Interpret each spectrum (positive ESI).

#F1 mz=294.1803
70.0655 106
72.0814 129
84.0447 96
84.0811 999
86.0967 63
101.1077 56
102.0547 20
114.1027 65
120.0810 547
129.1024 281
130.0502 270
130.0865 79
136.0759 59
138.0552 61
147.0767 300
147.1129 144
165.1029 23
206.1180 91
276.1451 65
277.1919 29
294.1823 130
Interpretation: C15H24N3O3+; most likely C15H23N3O3 as [M+H]+. No structure assigned. Class: Carboxylic acids and derivatives. Confidence 0.98. Elutes at 0.4 min.
Peaks:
70.0655: C4H8N+
72.0814: C4H10N+
84.0447: C4H6NO+
84.0811: C5H10N+
86.0967: C5H12N+
101.1077: C5H13N2+
114.1027: C5H12N3+
120.0810: C8H10N+
129.1024: C6H13N2O+
130.0502: C5H8NO3+
130.0865: C6H12NO2+
136.0759: C8H10NO+
138.0552: C7H8NO2+
147.0767: C5H11N2O3+
147.1129: C6H15N2O2+
206.1180: C12H16NO2+ (C3H8N2O lost)
294.1823: C15H24N3O3+ precursor
Ranked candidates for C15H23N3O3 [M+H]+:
Lysylphenylalanine, NCCCCC(N)C(=O)NC(Cc1ccccc1)C(=O)O 0.47
phenylalanyllysine, NCCCCC(NC(=O)C(N)Cc1ccccc1)C(=O)O 0.11
other 0.42

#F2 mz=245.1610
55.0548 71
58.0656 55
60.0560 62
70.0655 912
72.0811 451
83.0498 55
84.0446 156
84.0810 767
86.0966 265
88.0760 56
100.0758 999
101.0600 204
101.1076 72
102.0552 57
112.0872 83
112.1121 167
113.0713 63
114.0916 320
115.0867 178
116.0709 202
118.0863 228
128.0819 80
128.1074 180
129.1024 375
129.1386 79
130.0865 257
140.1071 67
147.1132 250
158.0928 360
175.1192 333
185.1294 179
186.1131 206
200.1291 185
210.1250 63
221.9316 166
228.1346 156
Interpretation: C10H21N4O3+; most likely C10H20N4O3 as [M+H]+. No structure assigned. Class: Carboxylic acids and derivatives. Confidence 0.84. Elutes at 0.4 min.
Peaks:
55.0548: C4H7+
58.0656: C3H8N+
70.0655: C4H8N+
72.0811: C4H10N+
83.0498: C5H7O+
84.0446: C4H6NO+
84.0810: C5H10N+
86.0966: C5H12N+
88.0760: C4H10NO+
100.0758: C5H10NO+
101.0600: C5H9O2+
101.1076: C5H13N2+
102.0552: C4H8NO2+
112.0872: C5H10N3+
112.1121: C7H14N+
113.0713: C5H9N2O+
114.0916: C6H12NO+
115.0867: C5H11N2O+
116.0709: C5H10NO2+
118.0863: C5H12NO2+
128.0819: C5H10N3O+
128.1074: C7H14NO+
129.1024: C6H13N2O+
129.1386: C7H17N2+
130.0865: C6H12NO2+
140.1071: C8H14NO+
147.1132: C6H15N2O2+ (C4H6N2O lost)
158.0928: C6H12N3O2+ (C4H9NO lost)
175.1192: C6H15N4O2+ (C4H6O lost)
185.1294: C9H17N2O2+ (CH4N2O lost)
186.1131: C9H16NO3+ (CH5N3 lost)
210.1250: C10H16N3O2+ (H2O + NH3 lost)
228.1346: C10H18N3O3+ (NH3 lost)

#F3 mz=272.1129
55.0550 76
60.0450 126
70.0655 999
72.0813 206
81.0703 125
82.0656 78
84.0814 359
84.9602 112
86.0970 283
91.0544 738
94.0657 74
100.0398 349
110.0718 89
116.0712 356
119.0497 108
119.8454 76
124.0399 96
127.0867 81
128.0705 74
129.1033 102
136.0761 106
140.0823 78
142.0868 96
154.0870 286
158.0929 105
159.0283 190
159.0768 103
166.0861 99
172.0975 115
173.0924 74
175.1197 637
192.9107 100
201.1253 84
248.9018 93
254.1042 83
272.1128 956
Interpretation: Tentative composition C12H18NO6+. Another ion of the same compound would help confirm this. Confidence 0.80. Elutes at 0.5 min.
Peaks:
55.0550: C4H7+
60.0450: C2H6NO+
70.0655: C4H8N+
72.0813: C4H10N+
81.0703: C6H9+
82.0656: C5H8N+
84.0814: C5H10N+
86.0970: C5H12N+
91.0544: C7H7+
94.0657: C6H8N+
100.0398: C4H6NO2+
116.0712: C5H10NO2+
119.0497: C8H7O+
124.0399: C6H6NO2+
128.0705: C6H10NO2+
136.0761: C8H10NO+
142.0868: C7H12NO2+
154.0870: C8H12NO2+
159.0283: C6H7O5+
166.0861: C9H12NO2+
172.0975: C8H14NO3+
272.1128: C12H18NO6+ precursor

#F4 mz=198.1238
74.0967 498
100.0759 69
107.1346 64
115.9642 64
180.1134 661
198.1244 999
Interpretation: C9H16N3O2+; most likely C9H15N3O2 as [M+H]+. No structure assigned. Confidence 0.71. Elutes at 0.9 min.
Peaks:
74.0967: C4H12N+
100.0759: C5H10NO+ (C4H6N2O lost)
180.1134: C9H14N3O+ (H2O lost)
198.1244: C9H16N3O2+ precursor
Ranked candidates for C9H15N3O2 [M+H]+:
O=C(O)CCCNCCc1cnc[nH]1 (in silico) 0.13
CC(CC(=O)O)NCCc1c[nH]cn1 0.03
other 0.84

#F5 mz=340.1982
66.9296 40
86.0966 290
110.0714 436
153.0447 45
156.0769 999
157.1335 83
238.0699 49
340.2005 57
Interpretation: C15H26N5O4+; most likely C15H25N5O4 as [M+H]+. No structure assigned. Confidence 0.98. Elutes at 1.0 min.
Peaks:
86.0966: C5H12N+
110.0714: C5H8N3+
156.0769: C6H10N3O2+
157.1335: C8H17N2O+
340.2005: C15H26N5O4+ precursor
Ranked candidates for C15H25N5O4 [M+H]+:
CCC(C)C(NC(=O)C(C)N)C(=O)NC(Cc1cnc[nH]1)C(=O)O 0.46
CC(C)CC(NC(=O)C(C)N)C(=O)NC(Cc1cnc[nH]1)C(=O)O 0.05
other 0.49

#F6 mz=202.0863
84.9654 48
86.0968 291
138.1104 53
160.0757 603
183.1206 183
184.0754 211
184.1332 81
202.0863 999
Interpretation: Formula C12H11NO2 ([M+H]+), rings plus double bonds: 8. No structure assigned. Elutes at 1.9 min.
Peaks:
160.0757: C10H10NO+ (C2H2O lost)
184.0754: C12H10NO+ (H2O lost)
202.0863: C12H12NO2+ precursor

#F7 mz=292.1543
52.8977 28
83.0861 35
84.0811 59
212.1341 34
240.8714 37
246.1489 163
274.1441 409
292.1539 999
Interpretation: C16H22NO4+; most likely C16H21NO4 as [M+H]+. No structure assigned. Confidence 0.80. Elutes at 2.1 min.
Peaks:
83.0861: C6H11+
84.0811: C5H10N+
246.1489: C15H20NO2+ (CH2O2 lost)
274.1441: C16H20NO3+ (H2O lost)
292.1539: C16H22NO4+ precursor
Ranked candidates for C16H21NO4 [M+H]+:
O=C1CC2CC3C(=O)C4(O)N5CCCC13C4(C2)C(O)CC5 0.21
O=C1C=C2C(O)(CCCN3CCC4=CCC(O)CC423)CO1 0.04
other 0.75

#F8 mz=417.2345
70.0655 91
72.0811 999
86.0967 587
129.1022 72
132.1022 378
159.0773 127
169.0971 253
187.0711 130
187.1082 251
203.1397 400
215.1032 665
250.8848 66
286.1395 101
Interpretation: C18H33N4O7+; most likely C18H32N4O7 as [M+H]+. No structure assigned. Class: Polypeptides. Confidence 0.99. Elutes at 2.2 min.
Peaks:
70.0655: C4H8N+
72.0811: C4H10N+
86.0967: C5H12N+
129.1022: C6H13N2O+
132.1022: C6H14NO2+
159.0773: C6H11N2O3+
169.0971: C8H13N2O2+
187.0711: C7H11N2O4+
187.1082: C8H15N2O3+
203.1397: C9H19N2O3+
215.1032: C9H15N2O4+
286.1395: C12H20N3O5+
Ranked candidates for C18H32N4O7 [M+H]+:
CCC(C)C(NC(=O)C(C)NC(=O)C(CC(=O)O)NC(=O)C(N)C(C)C)C(=O)O (in silico) 0.06
CC(C)CC(NC(=O)C(C)NC(=O)C(CC(=O)O)NC(=O)C(N)C(C)C)C(=O)O (in silico) 0.06
other 0.88

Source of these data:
Species: Rattus norvegicus
Instrument: Q Exactive
Preparation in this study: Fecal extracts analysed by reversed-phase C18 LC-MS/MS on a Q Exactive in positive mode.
Material: feces
Setting: normal light-dark cycle
Treatment: control diet
Data set: ONR Primary - Rat - fecal
